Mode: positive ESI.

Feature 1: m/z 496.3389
184.0736 : 1.000 [C5H15NO4P+] | 313.2746 : 0.238 [C19H37O3+] | 260.1355 : 0.163 | 378.1612 : 0.111 | 314.7882 : 0.108 | 393.1616 : 0.106 | 458.8515 : 0.102 | 265.1104 : 0.101 | 378.2885 : 0.101 | 415.0215 : 0.096
Best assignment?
Composition C24H51NO7P+; not identified further. Class: Glycerophospholipids. It comes off at 6.4 min.

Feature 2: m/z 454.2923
313.2733 : 1.000 [C19H37O3+] | 314.2785 : 0.229 | 282.2784 : 0.145 [C18H36NO+] | 283.2789 : 0.071 | 225.1617 : 0.042 [C10H26O3P+] | 239.2389 : 0.038 | 398.3184 : 0.035 | 201.1657 : 0.031 | 215.1751 : 0.029 | 349.1779 : 0.026
Identity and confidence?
Fragments are those of a lysophosphatidylethanolamine. Mass fits LPE 16:0, C21H44NO7P, as [M+H]+. Branching and the place of the chain on the backbone are not determined. It comes off at 6.5 min.

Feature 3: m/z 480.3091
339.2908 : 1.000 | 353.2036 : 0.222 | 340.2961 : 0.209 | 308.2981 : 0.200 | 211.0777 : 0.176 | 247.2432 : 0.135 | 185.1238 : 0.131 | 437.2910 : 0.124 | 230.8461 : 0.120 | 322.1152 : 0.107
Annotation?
Fragments are those of a lysophosphatidylethanolamine. Mass fits LPE 18:1, C23H46NO7P, as [M+H]+. It comes off at 6.6 min.

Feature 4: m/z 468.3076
327.2913 : 1.000 | 328.2950 : 0.168 | 357.3255 : 0.124 | 464.3681 : 0.117 | 235.2393 : 0.112 | 296.2908 : 0.110 | 399.1067 : 0.102 | 217.1227 : 0.097 [C14H17O2+] | 449.2849 : 0.096 | 300.8232 : 0.095
What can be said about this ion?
Lipid: LPE 17:0 (C22H46NO7P, [M+H]+). It comes off at 6.8 min.

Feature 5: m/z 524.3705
184.0726 : 1.000 [C5H15NO4P+] | 524.3649 : 0.109 [C26H55NO7P+ precursor] | 373.1752 : 0.075 | 166.9673 : 0.073 | 341.3035 : 0.071 [C21H41O3+] | 183.1199 : 0.070 | 341.1163 : 0.070 | 310.2180 : 0.070 | 300.1946 : 0.067 [C12H31NO5P+] | 483.1183 : 0.067
Best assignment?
Composition C26H55NO7P+; not identified further. Class: Glycerophospholipids. It comes off at 7.2 min.

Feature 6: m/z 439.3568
393.3531 : 1.000 [C29H45+] | 215.1777 : 0.957 | 213.1639 : 0.897 [C16H21+] | 241.1960 : 0.807 [C18H25+] | 255.2106 : 0.665 [C19H27+] | 269.2250 : 0.584 [C20H29+] | 243.2105 : 0.557 [C18H27+] | 187.1474 : 0.544 [C14H19+] | 201.1639 : 0.536 [C15H21+] | 259.1696 : 0.459 [C17H23O2+]
Best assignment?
Composition C30H47O2+; not identified further. It comes off at 7.8 min.

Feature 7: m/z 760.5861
184.0739 : 1.000 [C5H15NO4P+] | 287.8735 : 0.158 | 599.2635 : 0.117 | 611.4109 : 0.112 | 351.2227 : 0.110 | 184.1087 : 0.102 [C6H19NO3P+] | 576.5460 : 0.099 [C34H75NO3P+] | 221.0865 : 0.097 | 506.2786 : 0.087 | 550.1315 : 0.086
Identity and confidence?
Level 3: PC 34:1 | C42H82NO8P | [M+H]+. It comes off at 7.8 min.

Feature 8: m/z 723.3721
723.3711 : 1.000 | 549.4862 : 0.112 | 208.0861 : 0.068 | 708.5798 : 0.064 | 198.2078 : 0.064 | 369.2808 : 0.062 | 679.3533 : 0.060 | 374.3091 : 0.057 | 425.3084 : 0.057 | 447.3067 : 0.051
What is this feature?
Not annotated. It comes off at 7.9 min.

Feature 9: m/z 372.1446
316.0815 : 1.000 [C17H18NOS2+] | 260.0198 : 0.322 [C13H10NOS2+] | 372.1433 : 0.237 [C21H26NOS2+ precursor] | 317.0832 : 0.122 | 318.0792 : 0.076 | 262.0147 : 0.071 | 261.0203 : 0.045 | 191.1403 : 0.033 | 370.3466 : 0.025 | 286.0117 : 0.023
Annotation?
Likely formula C21H25NOS2 ([M+H]+, ion C21H26NOS2+). It comes off at 8.6 min.
Candidates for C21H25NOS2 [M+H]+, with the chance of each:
  CC(C)(C)c1cc(Sc2nc3ccccc3s2)cc(C(C)(C)C)c1O (in silico): 0.19
  CC(C)(C)c1cc(Sc2nc3ccccc3s2)c(O)c(C(C)(C)C)c1 (in silico): 0.04
  something else: 0.77

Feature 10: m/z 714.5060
573.4853 : 1.000 [C37H65O4+] | 574.4918 : 0.413 | 575.4971 : 0.168 | 317.2520 : 0.150 | 576.5118 : 0.129 | 261.2180 : 0.097 | 239.2338 : 0.095 | 335.2618 : 0.091 | 313.2704 : 0.090 | 677.4579 : 0.070
Annotation?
[M+H]+ of PE 34:3, C39H72NO8P (rule-based lipid annotation). It comes off at 9.0 min.

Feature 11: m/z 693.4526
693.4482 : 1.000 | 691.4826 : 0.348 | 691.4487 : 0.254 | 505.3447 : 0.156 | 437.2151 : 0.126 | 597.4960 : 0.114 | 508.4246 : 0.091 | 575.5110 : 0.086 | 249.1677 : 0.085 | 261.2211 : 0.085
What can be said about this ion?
No confident match or formula. It comes off at 9.1 min.

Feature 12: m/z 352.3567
270.2784 : 1.000 [C17H36NO+] | 271.2826 : 0.182 | 352.3554 : 0.135 [C23H46NO+ precursor]
Which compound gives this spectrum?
Likely formula C23H45NO ([M+H]+, ion C23H46NO+). It comes off at 9.4 min.
Candidates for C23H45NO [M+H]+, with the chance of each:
  N-cyclohexylheptadecanamide, CCCCCCCCCCCCCCCCC(=O)NC1CCCCC1: 0.25
  CCCCCCCCCCCCCCCC(=O)N(C)C1CCCCC1 (in silico): 0.04
  something else: 0.71

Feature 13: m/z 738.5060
597.4877 : 1.000 [C39H65O4+] | 598.4889 : 0.538 | 736.5370 : 0.147 | 719.5174 : 0.118 | 599.4951 : 0.081 | 720.5193 : 0.062 | 261.2173 : 0.052 | 306.2758 : 0.043 | 601.5171 : 0.042 [C39H69O4+] | 593.3650 : 0.040
Identity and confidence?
[M+H]+ of PE 36:5, C41H72NO8P (rule-based lipid annotation). It comes off at 9.6 min.

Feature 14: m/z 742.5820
276.2679 : 1.000 [C19H34N+] | 544.5085 : 0.208 [C36H66NO2+] | 277.2702 : 0.204 | 286.2744 : 0.200 [C17H36NO2+] | 294.2794 : 0.141 [C19H36NO+] | 382.3288 : 0.119 | 259.2415 : 0.114 [C19H31+] | 546.5187 : 0.095 | 562.5189 : 0.072 [C36H68NO3+] | 545.5147 : 0.066
Annotation?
Lipid HexCer 36:2;O3 (C42H79NO9, [M+H]+); chains and positions are not fixed. It comes off at 9.9 min.

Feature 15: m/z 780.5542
184.0730 : 1.000 [C5H15NO4P+] | 719.5208 : 0.175 [C42H74NO6P+•] | 693.9921 : 0.136 | 720.5260 : 0.136 | 594.3826 : 0.081 | 593.3793 : 0.075 | 780.5498 : 0.069 [C44H79NO8P+ precursor] | 721.5113 : 0.065 | 705.5377 : 0.042 | 184.1035 : 0.039
Identity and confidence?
Lipid: PC 36:5 (C44H78NO8P, [M+H]+). Only the total of carbons and double bonds is known. It comes off at 10.0 min.

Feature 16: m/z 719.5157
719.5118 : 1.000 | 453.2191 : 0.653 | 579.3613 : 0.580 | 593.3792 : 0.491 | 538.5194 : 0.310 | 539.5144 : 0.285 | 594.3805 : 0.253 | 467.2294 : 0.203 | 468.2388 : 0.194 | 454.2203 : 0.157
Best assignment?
Unknown. It comes off at 10.0 min.

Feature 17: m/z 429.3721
191.1066 : 1.000 [C12H15O2+] | 205.1223 : 0.910 [C13H17O2+] | 219.1374 : 0.539 [C14H19O2+] | 177.0897 : 0.490 | 201.1278 : 0.295 [C14H17O+] | 215.1421 : 0.289 [C15H19O+] | 175.1099 : 0.288 | 429.3676 : 0.271 [C29H49O2+ precursor] | 233.1541 : 0.256 [C15H21O2+] | 289.2158 : 0.239 [C19H29O2+]
Best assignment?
Composition C29H49O2+; not identified further. It comes off at 10.0 min.

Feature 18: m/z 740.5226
599.5022 : 1.000 [C39H67O4+] | 600.5079 : 0.431 | 601.5106 : 0.105 | 263.2357 : 0.058 [C18H31O+] | 337.2701 : 0.054 | 306.2785 : 0.041 [C20H36NO+] | 264.2401 : 0.032 | 207.1737 : 0.025
Which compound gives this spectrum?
phosphatidylethanolamine; PE 36:4; C41H74NO8P; [M+H]+. It comes off at 10.1 min.

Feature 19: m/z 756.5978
276.2682 : 1.000 [C19H34N+] | 558.5218 : 0.238 | 277.2719 : 0.211 | 300.2874 : 0.185 | 259.2414 : 0.148 [C19H31+] | 396.3484 : 0.129 [C24H46NO3+] | 559.5269 : 0.103 | 294.2784 : 0.073 [C19H36NO+] | 576.5276 : 0.070 | 397.3473 : 0.063 [C28H45O+]
Best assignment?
Likely formula C43H81NO9 ([M+H]+, ion C43H82NO9+). Class: Sphingolipids. It comes off at 10.2 min.

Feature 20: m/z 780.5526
184.0725 : 1.000 [C5H15NO4P+] | 693.9941 : 0.384 | 719.5178 : 0.151 | 778.5362 : 0.089 | 721.5099 : 0.067 | 694.9860 : 0.065 | 778.5872 : 0.059 | 245.1482 : 0.058 | 580.3733 : 0.054 [C32H55NO6P+] | 359.0354 : 0.053
What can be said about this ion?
PC 36:5, C44H78NO8P, [M+H]+; phosphatidylcholine by its class-specific fragments. It comes off at 10.5 min.

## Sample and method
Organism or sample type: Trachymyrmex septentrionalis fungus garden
Mass spectrometer: maXis
Study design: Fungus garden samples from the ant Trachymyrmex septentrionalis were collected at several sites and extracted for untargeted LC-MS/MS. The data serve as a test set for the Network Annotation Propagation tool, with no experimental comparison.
Sample metadata: extract: dichloromethane/methanol; material: fungus garden; method: C18 reversed phase, ESI, maXis Q-TOF
Dataset: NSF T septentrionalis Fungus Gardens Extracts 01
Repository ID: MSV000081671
